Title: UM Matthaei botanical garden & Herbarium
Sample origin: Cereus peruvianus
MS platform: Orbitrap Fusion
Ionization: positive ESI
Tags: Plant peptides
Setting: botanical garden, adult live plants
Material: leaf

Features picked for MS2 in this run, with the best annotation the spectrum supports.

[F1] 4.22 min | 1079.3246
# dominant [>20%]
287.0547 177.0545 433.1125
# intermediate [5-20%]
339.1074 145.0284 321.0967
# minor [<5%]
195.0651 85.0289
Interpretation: The ion is C49H59O27+. Class: Flavonoids. (p = 0.99)

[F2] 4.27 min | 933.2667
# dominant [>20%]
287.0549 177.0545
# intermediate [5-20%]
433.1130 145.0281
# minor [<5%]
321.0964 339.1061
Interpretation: The ion is C43H49O23+. (p = 1.00)

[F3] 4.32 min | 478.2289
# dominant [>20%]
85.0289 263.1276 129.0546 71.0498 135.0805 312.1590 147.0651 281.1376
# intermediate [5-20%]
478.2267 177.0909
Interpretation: Fragment formulas: 135.0805 C9H11O+, 129.0546 C6H9O3+, 85.0289 C4H5O2+, 71.0498 C4H7O+. The ion is C21H36NO11+. Class: Organooxygen compounds. (p = 1.00)

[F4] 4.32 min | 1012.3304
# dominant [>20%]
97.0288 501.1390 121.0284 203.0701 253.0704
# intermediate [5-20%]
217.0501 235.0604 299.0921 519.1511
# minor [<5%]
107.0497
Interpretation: Unknown.

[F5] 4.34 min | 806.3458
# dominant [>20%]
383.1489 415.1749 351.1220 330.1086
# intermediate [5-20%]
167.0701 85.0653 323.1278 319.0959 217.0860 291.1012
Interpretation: Unassigned.

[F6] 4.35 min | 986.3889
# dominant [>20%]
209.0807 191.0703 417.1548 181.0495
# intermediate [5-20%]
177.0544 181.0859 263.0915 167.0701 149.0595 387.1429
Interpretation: Assigned ions: 417.1548 C22H25O8+, 209.0807 C11H13O4+, 191.0703 C11H11O3+. Ion C45H64NO23+, likely [M+NH4]+ of C45H60O23; structure open. (p = 0.92)

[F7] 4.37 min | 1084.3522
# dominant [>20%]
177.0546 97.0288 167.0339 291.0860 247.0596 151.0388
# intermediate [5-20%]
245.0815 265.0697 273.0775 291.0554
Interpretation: Unknown.

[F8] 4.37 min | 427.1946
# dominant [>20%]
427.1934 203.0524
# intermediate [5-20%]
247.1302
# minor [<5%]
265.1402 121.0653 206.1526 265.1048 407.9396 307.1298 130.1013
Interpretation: Assigned ions: 265.1402 C13H22NaO4+, 247.1302 C13H20NaO3+, 203.0524 C6H12NaO6+, 121.0653 C8H9O+. The ion is C19H32NaO9+. (p = 0.99)

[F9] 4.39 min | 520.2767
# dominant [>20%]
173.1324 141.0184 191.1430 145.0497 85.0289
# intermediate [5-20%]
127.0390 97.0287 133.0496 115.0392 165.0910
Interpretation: Assigned ions: 191.1430 C13H19O+, 173.1324 C13H17+, 145.0497 C6H9O4+, 141.0184 C6H5O4+, 127.0390 C6H7O3+, 85.0289 C4H5O2+. Ion C24H42NO11+, likely [M+NH4]+ of C24H38O11; structure open. Class: Fatty Acyls. (p = 0.94)

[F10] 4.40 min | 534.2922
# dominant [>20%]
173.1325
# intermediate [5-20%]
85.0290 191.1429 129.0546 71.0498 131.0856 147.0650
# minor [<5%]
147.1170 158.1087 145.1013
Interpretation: Ion C25H44NO11+, likely [M+NH4]+ of C25H40O11; structure open. (p = 0.97)

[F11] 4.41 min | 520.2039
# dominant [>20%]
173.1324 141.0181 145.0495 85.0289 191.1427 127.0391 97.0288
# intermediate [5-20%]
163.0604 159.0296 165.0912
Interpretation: Ion C22H34NO13+, likely [M+NH4]+ of C22H30O13; structure open. Class: Organooxygen compounds. (p = 0.95)

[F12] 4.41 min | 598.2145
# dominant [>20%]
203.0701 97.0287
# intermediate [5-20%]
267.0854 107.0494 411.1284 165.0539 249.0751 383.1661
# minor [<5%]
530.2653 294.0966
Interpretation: Ion C27H36NO14+, likely [M+NH4]+ of C27H32O14; structure open. (p = 0.98)

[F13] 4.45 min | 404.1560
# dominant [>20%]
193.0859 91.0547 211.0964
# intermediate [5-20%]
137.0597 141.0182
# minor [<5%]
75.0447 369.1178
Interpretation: Ion C17H26NO10+, likely [M+NH4]+ of C17H22O10; structure open. Class: Organooxygen compounds. (p = 1.00).
Ranked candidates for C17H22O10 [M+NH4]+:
O=C(Cc1ccccc1)OCC(CO)OC1OC(C(=O)O)C(O)C(O)C1O (in silico), p=7%
O=C(Cc1ccccc1)OCC(O)COC1OC(C(=O)O)C(O)C(O)C1O (in silico), p=4%
other, p=89%

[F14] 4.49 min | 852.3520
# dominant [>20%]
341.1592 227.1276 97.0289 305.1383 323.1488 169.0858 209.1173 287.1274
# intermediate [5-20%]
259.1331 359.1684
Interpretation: No annotation.

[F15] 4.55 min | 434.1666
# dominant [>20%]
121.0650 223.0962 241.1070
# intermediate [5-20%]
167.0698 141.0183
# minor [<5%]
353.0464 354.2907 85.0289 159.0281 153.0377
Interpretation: Assigned ions: 241.1070 C12H17O5+, 223.0962 C12H15O4+, 167.0698 C9H11O3+, 141.0183 C6H5O4+, 121.0650 C8H9O+. Ion C18H28NO11+, likely [M+NH4]+ of C18H24O11; structure open. Class: Organooxygen compounds. (p = 0.99)

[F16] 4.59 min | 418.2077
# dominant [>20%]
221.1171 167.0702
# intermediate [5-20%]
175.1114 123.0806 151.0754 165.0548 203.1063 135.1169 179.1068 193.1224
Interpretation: Ion C19H32NO9+, likely [M+NH4]+ of C19H28O9; structure open. (p = 0.96)

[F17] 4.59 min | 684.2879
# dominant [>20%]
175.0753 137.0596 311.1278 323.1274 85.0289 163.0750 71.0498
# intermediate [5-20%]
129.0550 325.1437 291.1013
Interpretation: Ion C32H46NO15+, likely [M+NH4]+ of C32H42O15; structure open. (p = 0.98).
Ranked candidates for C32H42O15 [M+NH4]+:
COc1cc(C2Oc3c(OC)cc(C=CCOC4OC(COC5OC(C)C(O)C(O)C5O)C(O)C(O)C4O)cc3C2CO)ccc1O (in silico), p=6%
COc1cc(C2Oc3c(OC)cc(C=CCOC4OC(CO)C(O)C(O)C4O)cc3C2COC2OC(C)C(O)C(O)C2O)ccc1O (in silico), p=4%
other, p=90%

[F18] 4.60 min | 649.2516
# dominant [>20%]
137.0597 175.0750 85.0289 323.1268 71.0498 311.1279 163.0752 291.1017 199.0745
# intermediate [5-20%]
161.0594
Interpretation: Assigned ions: 323.1268 C20H19O4+, 311.1279 C19H19O4+, 175.0750 C11H11O2+, 137.0597 C8H9O2+, 85.0289 C4H5O2+, 71.0498 C4H7O+. The ion is C32H41O14+. (p = 1.00)

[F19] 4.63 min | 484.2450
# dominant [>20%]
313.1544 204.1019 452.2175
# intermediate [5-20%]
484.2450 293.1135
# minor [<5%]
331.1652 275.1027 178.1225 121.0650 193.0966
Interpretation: Fragment formulas: 313.1544 C18H21N2O3+, 204.1019 C12H14NO2+. The ion is C26H34N3O6+. (p = 0.98)

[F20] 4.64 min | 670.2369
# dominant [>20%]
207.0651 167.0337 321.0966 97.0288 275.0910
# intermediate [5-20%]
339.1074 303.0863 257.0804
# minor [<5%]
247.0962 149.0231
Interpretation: Ion C30H40NO16+, likely [M+NH4]+ of C30H36O16; structure open. (p = 0.99)

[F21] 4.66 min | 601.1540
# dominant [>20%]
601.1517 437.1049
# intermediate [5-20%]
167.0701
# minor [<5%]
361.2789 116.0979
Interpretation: The ion is C27H30NaO14+. (p = 0.94)

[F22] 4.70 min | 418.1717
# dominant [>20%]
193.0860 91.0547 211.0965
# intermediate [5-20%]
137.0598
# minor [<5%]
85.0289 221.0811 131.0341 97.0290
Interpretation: Peaks explained: 211.0965 C11H15O4+, 193.0860 C11H13O3+, 91.0547 C7H7+. Ion C18H28NO10+, likely [M+NH4]+ of C18H24O10; structure open. (p = 0.98)

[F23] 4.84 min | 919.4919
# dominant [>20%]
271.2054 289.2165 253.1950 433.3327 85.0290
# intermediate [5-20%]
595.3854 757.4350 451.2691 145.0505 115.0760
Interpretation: The ion is C45H75O19+. (p = 0.99).
Ranked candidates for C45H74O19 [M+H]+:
CC(CCC1(O)OC2CC3C4CC=C5CC(OC6OC(CO)C(OC7OC(CO)C(O)C(O)C7O)C(O)C6O)CCC5(C)C4CCC3(C)C2C1C)COC1OC(CO)C(O)C(O)C1O, p=4%
Melongoside O, CC(CCC1(O)OC2CC3C4CC=C5CC(OC6OC(CO)C(O)C(OC7OC(CO)C(O)C(O)C7O)C6O)CCC5(C)C4CCC3(C)C2C1C)COC1OC(CO)C(O)C(O)C1O, p=4%
CC(CCC1(O)OC2CC3C4CC=C5CC(OC6OC(CO)C(O)C(O)C6OC6OC(CO)C(O)C(O)C6O)CCC5(C)C4CCC3(C)C2C1C)COC1OC(CO)C(O)C(O)C1O, p=3%
other, p=89%

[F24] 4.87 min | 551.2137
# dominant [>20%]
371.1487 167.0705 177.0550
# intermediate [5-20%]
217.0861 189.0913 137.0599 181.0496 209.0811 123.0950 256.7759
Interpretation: The ion is C27H35O12+. (p = 0.99)

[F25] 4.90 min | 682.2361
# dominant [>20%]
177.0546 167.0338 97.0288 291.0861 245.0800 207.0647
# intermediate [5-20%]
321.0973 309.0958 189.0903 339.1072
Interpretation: Fragment formulas: 291.0861 C15H15O6+, 245.0800 C14H13O4+, 207.0647 C11H11O4+, 177.0546 C10H9O3+, 167.0338 C8H7O4+, 97.0288 C5H5O2+. Ion C31H40NO16+, likely [M+NH4]+ of C31H36O16; structure open. (p = 0.95).
Ranked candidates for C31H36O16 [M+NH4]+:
COc1cc(C=CC(=O)OCC2(O)COC(OCC3OC(Oc4cc(O)c5c(c4)CC(C)OC5=O)C(O)C(O)C3O)C2O)ccc1O (in silico), p=11%
other, p=89%

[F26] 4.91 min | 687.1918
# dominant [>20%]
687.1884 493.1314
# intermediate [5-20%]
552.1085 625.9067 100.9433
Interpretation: Ion C31H36NaO16+, likely [M+Na]+ of C31H36O16; structure open. Another ion of the same compound would help confirm this. (p = 0.90)

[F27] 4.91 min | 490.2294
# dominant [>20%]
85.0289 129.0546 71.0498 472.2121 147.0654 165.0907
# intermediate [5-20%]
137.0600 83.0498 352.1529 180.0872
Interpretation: Assigned ions: 147.0654 C6H11O4+, 129.0546 C6H9O3+, 85.0289 C4H5O2+, 71.0498 C4H7O+. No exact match. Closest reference: Lusitanicoside, C=CCc1ccc(OC2OC(COC3OC(C)C(O)C(O)C3O)C(O)C(O)C2O)cc1 ([M+NH4]+ 460.2177), shifted by +30.0106 (+CH2O). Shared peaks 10, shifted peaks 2. Ion C22H36NO11+, neutral C22H32O11. The scaffold is a hypothesis.

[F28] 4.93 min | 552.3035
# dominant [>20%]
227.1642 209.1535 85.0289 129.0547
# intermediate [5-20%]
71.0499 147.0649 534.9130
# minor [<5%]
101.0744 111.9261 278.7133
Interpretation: Peaks explained: 227.1642 C13H23O3+, 209.1535 C13H21O2+, 85.0289 C4H5O2+. Ion C25H46NO12+, likely [M+NH4]+ of C25H42O12; structure open. (p = 0.91)

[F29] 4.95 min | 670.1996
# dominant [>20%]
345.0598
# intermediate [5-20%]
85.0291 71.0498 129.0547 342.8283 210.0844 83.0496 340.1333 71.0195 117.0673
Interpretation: Fragment formulas: 345.0598 C17H13O8+, 340.1333 C23H18NO2+, 129.0547 C6H9O3+, 85.0291 C4H5O2+, 83.0496 C5H7O+, 71.0498 C4H7O+. Ion C29H36NO17+, likely [M+NH4]+ of C29H32O17; structure open. (p = 0.94)

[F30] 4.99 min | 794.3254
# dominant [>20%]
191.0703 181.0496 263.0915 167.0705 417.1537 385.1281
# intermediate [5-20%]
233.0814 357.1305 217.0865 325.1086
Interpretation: Ion C38H52NO17+, likely [M+NH4]+ of C38H48O17; structure open. Class: Lignan glycosides. (p = 0.92)

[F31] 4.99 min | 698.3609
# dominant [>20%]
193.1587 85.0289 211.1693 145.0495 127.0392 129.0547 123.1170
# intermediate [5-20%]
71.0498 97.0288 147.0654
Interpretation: Ion C31H56NO16+, likely [M+NH4]+ of C31H52O16; structure open. (p = 0.99)

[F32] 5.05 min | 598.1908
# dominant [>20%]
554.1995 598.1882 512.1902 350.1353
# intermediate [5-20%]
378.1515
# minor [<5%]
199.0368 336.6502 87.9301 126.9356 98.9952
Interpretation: Peaks explained: 554.1995 C27H33NNaO10+, 378.1515 C17H25NNaO7+, 350.1353 C19H21NNaO4+, 199.0368 C10H8NaO3+. Ion C28H33NNaO12+, likely [M+Na]+ of C28H33NO12; structure open. (p = 0.99)

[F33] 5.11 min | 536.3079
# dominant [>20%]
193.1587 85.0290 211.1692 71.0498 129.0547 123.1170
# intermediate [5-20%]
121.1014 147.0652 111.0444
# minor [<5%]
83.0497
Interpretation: Peaks explained: 211.1692 C13H23O2+, 193.1587 C13H21O+, 129.0547 C6H9O3+, 123.1170 C9H15+, 85.0290 C4H5O2+, 71.0498 C4H7O+. Ion C25H46NO11+, likely [M+NH4]+ of C25H42O11; structure open. (p = 0.97)

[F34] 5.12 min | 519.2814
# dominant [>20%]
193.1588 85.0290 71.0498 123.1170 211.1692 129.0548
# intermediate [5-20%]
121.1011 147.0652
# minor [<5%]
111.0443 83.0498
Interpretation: The ion is C25H43O11+. (p = 0.98)

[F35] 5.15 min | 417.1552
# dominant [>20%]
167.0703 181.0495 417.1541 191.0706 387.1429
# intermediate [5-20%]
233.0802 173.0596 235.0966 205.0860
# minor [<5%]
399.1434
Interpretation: The ion is C22H25O8+. Class: Furanoid lignans. (p = 1.00)

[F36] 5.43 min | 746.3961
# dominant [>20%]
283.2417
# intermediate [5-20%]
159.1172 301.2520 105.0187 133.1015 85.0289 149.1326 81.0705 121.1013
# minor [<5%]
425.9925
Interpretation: Ion C36H60NO15+, likely [M+NH4]+ of C36H56O15; structure open. (p = 0.94)

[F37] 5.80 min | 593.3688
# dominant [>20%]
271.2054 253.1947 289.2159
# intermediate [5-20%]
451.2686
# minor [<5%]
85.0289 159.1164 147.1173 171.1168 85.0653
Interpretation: Ion C33H53O9+, likely [M+H]+ of C33H52O9; structure open. (p = 0.98)

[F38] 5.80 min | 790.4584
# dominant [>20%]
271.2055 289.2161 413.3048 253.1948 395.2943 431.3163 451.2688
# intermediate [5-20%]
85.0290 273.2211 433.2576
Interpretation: Ion C39H68NO15+, likely [M+NH4]+ of C39H64O15; structure open. Class: Steroids and steroid derivatives. (p = 1.00)

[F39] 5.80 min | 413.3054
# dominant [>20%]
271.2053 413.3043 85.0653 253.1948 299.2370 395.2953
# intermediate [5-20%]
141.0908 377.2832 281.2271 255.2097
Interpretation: Assigned ions: 271.2053 C19H27O+, 253.1948 C19H25+, 85.0653 C5H9O+. The ion is C27H41O3+. (p = 0.99)

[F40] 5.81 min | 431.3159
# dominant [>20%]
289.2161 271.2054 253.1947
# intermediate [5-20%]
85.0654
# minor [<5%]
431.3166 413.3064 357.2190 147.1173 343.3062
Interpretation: Assigned ions: 289.2161 C19H29O2+, 271.2054 C19H27O+, 253.1947 C19H25+, 85.0654 C5H9O+. The ion is C27H43O4+. (p = 1.00)

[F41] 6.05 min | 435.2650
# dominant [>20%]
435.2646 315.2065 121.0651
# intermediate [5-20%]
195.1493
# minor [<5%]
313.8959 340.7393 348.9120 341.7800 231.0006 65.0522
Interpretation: The ion is C27H35N2O3+. (p = 0.99)
